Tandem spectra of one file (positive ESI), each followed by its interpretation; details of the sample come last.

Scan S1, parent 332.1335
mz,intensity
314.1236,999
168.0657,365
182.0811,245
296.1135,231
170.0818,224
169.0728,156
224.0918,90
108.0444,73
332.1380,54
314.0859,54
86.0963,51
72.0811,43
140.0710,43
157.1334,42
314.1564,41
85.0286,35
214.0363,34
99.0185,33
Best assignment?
C14H22NO8+; most likely C14H21NO8 as [M+H]+. No structure assigned. Eluted at 0.4 min.
Peak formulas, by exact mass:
332.1380 precursor
314.1236 C14H20NO7+ loss of H2O
296.1135 C14H18NO6+ loss of 2 H2O
224.0918 C11H14NO4+
182.0811 C9H12NO3+
170.0818 C8H12NO3+
169.0728 C8H11NO3+•
168.0657 C8H10NO3+
140.0710 C7H10NO2+
108.0444 C6H6NO+
86.0963 C5H12N+
72.0811 C4H10N+

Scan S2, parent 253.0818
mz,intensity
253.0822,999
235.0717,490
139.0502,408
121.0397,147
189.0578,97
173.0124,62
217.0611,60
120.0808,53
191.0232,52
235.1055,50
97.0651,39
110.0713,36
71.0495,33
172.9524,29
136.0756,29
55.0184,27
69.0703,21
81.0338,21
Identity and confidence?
Best ion formula, uncertain: C11H13N2O5+. Eluted at 0.4 min.
Peak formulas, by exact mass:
253.0822 precursor
235.0717 C11H11N2O4+ loss of H2O
217.0611 C11H9N2O3+ loss of 2 H2O
139.0502 C6H7N2O2+
136.0756 C8H10NO+
121.0397 C6H5N2O+
120.0808 C8H10N+
97.0651 C6H9O+
81.0338 C5H5O+
71.0495 C4H7O+
69.0703 C5H9+
55.0184 C3H3O+

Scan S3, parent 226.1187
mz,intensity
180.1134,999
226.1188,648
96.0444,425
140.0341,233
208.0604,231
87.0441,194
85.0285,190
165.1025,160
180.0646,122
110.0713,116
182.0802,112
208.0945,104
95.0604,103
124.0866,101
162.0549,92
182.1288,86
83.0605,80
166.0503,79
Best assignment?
C10H16N3O3+; most likely C10H15N3O3 as [M+H]+. No structure assigned. Eluted at 0.4 min.
Structure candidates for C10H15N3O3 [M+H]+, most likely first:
His-C4:0, CCCC(=O)NC(Cc1ncc[nH]1)C(=O)O (0.29)
other (0.71)
Peak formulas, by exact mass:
226.1188 precursor
182.1288 C9H16N3O+ loss of CO2
180.1134 C9H14N3O+ loss of CH2O2
180.0646 C9H10NO3+ loss of CH6N2
166.0503 C8H8NO3+ loss of C2H8N2
165.1025 C9H13N2O+ loss of CH3NO2
162.0549 C9H8NO2+ loss of CH8N2O
140.0341 C6H6NO3+ loss of C4H10N2
124.0866 C6H10N3+
110.0713 C5H8N3+
96.0444 C5H6NO+
95.0604 C5H7N2+
87.0441 C4H7O2+
85.0285 C4H5O2+
83.0605 C4H7N2+

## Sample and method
Organism or sample type: Homo sapiens
Instrument: Q Exactive
Preparation in this study: Dry swabs extracted with ethanol-water or methanol-water, with sulfa drug internal standards; reverse-phase C18 LC-MS on Q Exactive, positive electrospray.
Study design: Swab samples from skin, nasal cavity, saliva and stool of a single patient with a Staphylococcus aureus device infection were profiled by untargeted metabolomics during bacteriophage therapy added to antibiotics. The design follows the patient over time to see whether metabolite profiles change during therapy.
Extract: ethanol-water (1:1)
Clinical group: Staphylococcus aureus device infection
Time: day 32
Material: skin swab
Method: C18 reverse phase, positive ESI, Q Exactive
Treatment: bacteriophage therapy with antibiotics
Project: Bacteriophage
